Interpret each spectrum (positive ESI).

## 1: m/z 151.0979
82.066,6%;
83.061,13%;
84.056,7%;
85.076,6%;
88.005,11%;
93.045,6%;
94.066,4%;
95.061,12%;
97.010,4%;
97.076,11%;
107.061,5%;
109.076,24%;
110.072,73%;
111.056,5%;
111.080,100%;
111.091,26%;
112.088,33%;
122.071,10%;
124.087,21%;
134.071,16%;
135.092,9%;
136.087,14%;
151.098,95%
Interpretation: Composition C7H11N4+; not identified further. Confidence 0.99. tR 6.9 min.
Peaks:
  151.098: C7H11N4+ (precursor)
  134.071: C7H8N3+ loss of NH3
  124.087: C6H10N3+ loss of HCN
  122.071: C6H8N3+ loss of CH3N
  112.088: C5H10N3+ loss of C2HN
  111.091: C6H11N2+ loss of CN2
  110.072: C5H8N3+ loss of C2H3N
  109.076: C6H9N2+ loss of CH2N2
  107.061: C6H7N2+ loss of CH4N2
  97.076: C5H9N2+ loss of C2H2N2
  95.061: C5H7N2+ loss of C2H4N2
  94.066: C6H8N+ loss of CH3N3
  93.045: C5H5N2+ loss of C2H6N2
  85.076: C4H9N2+ loss of C3H2N2
  84.056: C3H6N3+ loss of C4H5N
  83.061: C4H7N2+ loss of C3H4N2
  82.066: C5H8N+ loss of C2H3N3

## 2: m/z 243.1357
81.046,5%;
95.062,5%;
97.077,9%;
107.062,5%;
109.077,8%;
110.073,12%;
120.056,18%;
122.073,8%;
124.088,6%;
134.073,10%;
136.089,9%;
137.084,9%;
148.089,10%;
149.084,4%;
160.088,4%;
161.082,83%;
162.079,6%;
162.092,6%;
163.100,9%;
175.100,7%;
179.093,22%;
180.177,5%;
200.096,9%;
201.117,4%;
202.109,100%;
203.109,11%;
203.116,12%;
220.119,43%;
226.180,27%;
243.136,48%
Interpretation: Composition C12H15N6+; not identified further. This ion alone may not settle the call. Confidence 0.97. tR 6.9 min.
Peaks:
  243.136: C12H15N6+ (precursor)
  203.116: C10H13N5+•
  202.109: C10H12N5+ loss of C2H3N
  161.082: C8H9N4+ loss of C4H6N2
  160.088: C9H10N3+ loss of C3H5N3
  124.088: C6H10N3+ loss of C6H5N3
  120.056: C6H6N3+ loss of C6H9N3
  81.046: C4H5N2+ loss of C8H10N4

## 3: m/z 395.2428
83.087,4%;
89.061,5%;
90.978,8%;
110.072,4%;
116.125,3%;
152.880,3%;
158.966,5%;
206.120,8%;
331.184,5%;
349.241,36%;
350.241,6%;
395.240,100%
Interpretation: Not annotated. tR 7.0 min.

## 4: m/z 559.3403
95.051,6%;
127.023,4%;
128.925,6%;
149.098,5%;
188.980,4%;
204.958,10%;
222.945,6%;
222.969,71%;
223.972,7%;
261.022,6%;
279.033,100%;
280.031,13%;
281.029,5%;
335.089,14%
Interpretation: Unassigned. tR 7.1 min.

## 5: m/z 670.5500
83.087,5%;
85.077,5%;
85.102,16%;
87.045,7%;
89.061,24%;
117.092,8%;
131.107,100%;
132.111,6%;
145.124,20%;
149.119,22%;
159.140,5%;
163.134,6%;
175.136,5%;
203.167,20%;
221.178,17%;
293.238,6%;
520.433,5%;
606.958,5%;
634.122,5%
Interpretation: Unknown. tR 7.1 min.

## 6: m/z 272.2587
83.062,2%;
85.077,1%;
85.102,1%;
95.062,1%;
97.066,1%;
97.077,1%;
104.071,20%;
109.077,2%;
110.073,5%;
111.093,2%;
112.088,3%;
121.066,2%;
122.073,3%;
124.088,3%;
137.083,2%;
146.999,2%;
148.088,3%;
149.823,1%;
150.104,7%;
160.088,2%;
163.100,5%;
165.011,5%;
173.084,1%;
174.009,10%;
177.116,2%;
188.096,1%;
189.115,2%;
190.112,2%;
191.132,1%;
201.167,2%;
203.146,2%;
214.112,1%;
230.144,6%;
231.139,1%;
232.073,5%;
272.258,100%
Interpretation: Unknown. tR 7.2 min.

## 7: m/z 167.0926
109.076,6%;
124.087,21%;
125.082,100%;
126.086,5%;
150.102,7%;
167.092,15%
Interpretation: C7H11N4O+; most likely C7H10N4O as [M+H]+. No structure assigned. Class: Organonitrogen compounds. Confidence 0.95. tR 7.3 min.
Peaks:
  167.092: C7H11N4O+ (precursor)
  125.082: C5H9N4+ loss of C2H2O
  124.087: C6H10N3+ loss of HNCO
  109.076: C6H9N2+ loss of CH2N2O
Possible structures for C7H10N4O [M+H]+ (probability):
  CC(=O)Nc1nc(C)nc(C)n1 (in silico), p=0.06
  CC(=O)Nc1nnc(C)c(C)n1 (in silico), p=0.05
  N-[6-(methylamino)pyrimidin-4-yl]acetamide, CNc1cc(NC(C)=O)ncn1, p=0.04
  something else, p=0.85

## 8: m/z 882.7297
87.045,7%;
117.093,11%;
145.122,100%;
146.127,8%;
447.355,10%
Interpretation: No confident match or formula. tR 7.3 min.

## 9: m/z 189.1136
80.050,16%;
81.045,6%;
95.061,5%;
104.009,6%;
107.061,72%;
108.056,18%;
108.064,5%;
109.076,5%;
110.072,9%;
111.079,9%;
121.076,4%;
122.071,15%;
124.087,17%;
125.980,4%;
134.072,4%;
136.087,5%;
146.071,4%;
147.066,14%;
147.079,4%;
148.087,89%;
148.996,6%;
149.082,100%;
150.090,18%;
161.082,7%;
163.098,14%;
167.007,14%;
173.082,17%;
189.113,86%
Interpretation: Best ion formula, uncertain: C10H13N4+. Confidence 0.88. tR 7.3 min.
Peaks:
  189.113: C10H13N4+ (precursor)
  173.082: C9H9N4+ loss of CH4
  163.098: C8H11N4+ loss of C2H2
  161.082: C8H9N4+ loss of C2H4
  150.090: C7H10N4+•
  149.082: C7H9N4+ loss of C3H4
  148.087: C8H10N3+ loss of C2H3N
  147.066: C7H7N4+ loss of C3H6
  146.071: C8H8N3+ loss of C2H5N
  136.087: C7H10N3+ loss of C3H3N
  134.072: C7H8N3+ loss of C3H5N
  124.087: C6H10N3+ loss of C4H3N
  122.071: C6H8N3+ loss of C4H5N
  121.076: C7H9N2+ loss of C3H4N2
  110.072: C5H8N3+ loss of C5H5N
  109.076: C6H9N2+ loss of C4H4N2
  108.056: C5H6N3+ loss of C5H7N
  107.061: C6H7N2+ loss of C4H6N2
  95.061: C5H7N2+ loss of C5H6N2
  81.045: C4H5N2+ loss of C6H8N2
  80.050: C5H6N+ loss of C5H7N3

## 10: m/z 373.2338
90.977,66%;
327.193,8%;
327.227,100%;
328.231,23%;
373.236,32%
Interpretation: Not annotated. tR 7.3 min.

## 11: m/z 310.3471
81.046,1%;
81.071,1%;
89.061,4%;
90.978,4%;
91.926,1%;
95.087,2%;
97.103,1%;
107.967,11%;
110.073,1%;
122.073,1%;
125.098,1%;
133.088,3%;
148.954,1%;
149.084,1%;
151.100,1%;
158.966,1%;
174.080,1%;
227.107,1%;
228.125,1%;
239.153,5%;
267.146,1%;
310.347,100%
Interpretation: Not annotated. tR 7.4 min.

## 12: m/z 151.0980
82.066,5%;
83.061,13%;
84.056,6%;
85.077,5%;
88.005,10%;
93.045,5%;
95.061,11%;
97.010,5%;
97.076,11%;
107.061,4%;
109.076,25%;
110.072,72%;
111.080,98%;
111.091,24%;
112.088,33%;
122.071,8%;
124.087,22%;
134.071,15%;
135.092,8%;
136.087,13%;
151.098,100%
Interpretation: Composition C7H11N4+; not identified further. Confidence 0.99. tR 7.4 min.
Peaks:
  151.098: C7H11N4+ (precursor)
  134.071: C7H8N3+ loss of NH3
  124.087: C6H10N3+ loss of HCN
  122.071: C6H8N3+ loss of CH3N
  112.088: C5H10N3+ loss of C2HN
  111.091: C6H11N2+ loss of CN2
  110.072: C5H8N3+ loss of C2H3N
  109.076: C6H9N2+ loss of CH2N2
  107.061: C6H7N2+ loss of CH4N2
  97.076: C5H9N2+ loss of C2H2N2
  95.061: C5H7N2+ loss of C2H4N2
  93.045: C5H5N2+ loss of C2H6N2
  85.077: C4H9N2+ loss of C3H2N2
  84.056: C3H6N3+ loss of C4H5N
  83.061: C4H7N2+ loss of C3H4N2
  82.066: C5H8N+ loss of C2H3N3

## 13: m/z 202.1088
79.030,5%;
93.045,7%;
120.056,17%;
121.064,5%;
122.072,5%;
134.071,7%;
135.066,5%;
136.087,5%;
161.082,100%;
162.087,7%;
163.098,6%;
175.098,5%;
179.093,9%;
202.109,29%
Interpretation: Composition C10H12N5+; not identified further. Confidence 0.99. tR 7.4 min.
Peaks:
  202.109: C10H12N5+ (precursor)
  175.098: C9H11N4+ loss of HCN
  163.098: C8H11N4+ loss of C2HN
  161.082: C8H9N4+ loss of C2H3N
  136.087: C7H10N3+ loss of C3H2N2
  135.066: C6H7N4+ loss of C4H5N
  134.071: C7H8N3+ loss of C3H4N2
  122.072: C6H8N3+ loss of C4H4N2
  120.056: C6H6N3+ loss of C4H6N2
  93.045: C5H5N2+ loss of C5H7N3
  79.030: C4H3N2+ loss of C6H9N3

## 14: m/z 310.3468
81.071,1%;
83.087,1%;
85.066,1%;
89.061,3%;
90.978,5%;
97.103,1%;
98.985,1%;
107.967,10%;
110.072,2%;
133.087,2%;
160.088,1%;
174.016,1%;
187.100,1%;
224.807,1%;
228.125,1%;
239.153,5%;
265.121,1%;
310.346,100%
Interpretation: Unassigned. tR 7.5 min.

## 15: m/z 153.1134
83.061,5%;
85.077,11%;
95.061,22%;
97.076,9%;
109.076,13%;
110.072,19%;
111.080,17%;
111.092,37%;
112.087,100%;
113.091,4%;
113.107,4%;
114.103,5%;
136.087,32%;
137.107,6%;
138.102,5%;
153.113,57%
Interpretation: Composition C7H13N4+; not identified further. Confidence 1.00. tR 7.6 min.
Peaks:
  153.113: C7H13N4+ (precursor)
  136.087: C7H10N3+ loss of NH3
  114.103: C5H12N3+ loss of C2HN
  113.107: C6H13N2+ loss of CN2
  112.087: C5H10N3+ loss of C2H3N
  111.092: C6H11N2+ loss of CH2N2
  110.072: C5H8N3+ loss of C2H5N
  109.076: C6H9N2+ loss of CH4N2
  97.076: C5H9N2+ loss of C2H4N2
  95.061: C5H7N2+ loss of C2H6N2
  85.077: C4H9N2+ loss of C3H4N2
  83.061: C4H7N2+ loss of C3H6N2

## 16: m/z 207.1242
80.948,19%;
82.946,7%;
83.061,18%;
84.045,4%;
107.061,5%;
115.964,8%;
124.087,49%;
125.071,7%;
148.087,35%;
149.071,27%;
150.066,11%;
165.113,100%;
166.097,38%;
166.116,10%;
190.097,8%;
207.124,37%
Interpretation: Composition C10H15N4O+; not identified further. Confidence 1.00. tR 7.7 min.
Peaks:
  207.124: C10H15N4O+ (precursor)
  190.097: C10H12N3O+ loss of NH3
  166.097: C8H12N3O+ loss of C2H3N
  165.113: C8H13N4+ loss of C2H2O
  150.066: C7H8N3O+ loss of C3H7N
  149.071: C8H9N2O+ loss of C2H6N2
  148.087: C8H10N3+ loss of C2H5NO
  125.071: C6H9N2O+ loss of C4H6N2
  124.087: C6H10N3+ loss of C4H5NO
  107.061: C6H7N2+ loss of C4H8N2O
  84.045: C4H6NO+ loss of C6H9N3
  83.061: C4H7N2+ loss of C6H8N2O

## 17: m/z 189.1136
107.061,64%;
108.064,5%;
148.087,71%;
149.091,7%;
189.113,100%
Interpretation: Composition C10H13N4+; not identified further. Confidence 0.99. tR 7.8 min.
Peaks:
  189.113: C10H13N4+ (precursor)
  148.087: C8H10N3+ loss of C2H3N
  107.061: C6H7N2+ loss of C4H6N2

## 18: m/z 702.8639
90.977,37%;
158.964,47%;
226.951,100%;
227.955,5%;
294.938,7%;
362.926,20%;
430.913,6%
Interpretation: Not annotated. tR 7.8 min.

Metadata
Sample origin: Homo sapiens
Acquired on: Q Exactive
Preparation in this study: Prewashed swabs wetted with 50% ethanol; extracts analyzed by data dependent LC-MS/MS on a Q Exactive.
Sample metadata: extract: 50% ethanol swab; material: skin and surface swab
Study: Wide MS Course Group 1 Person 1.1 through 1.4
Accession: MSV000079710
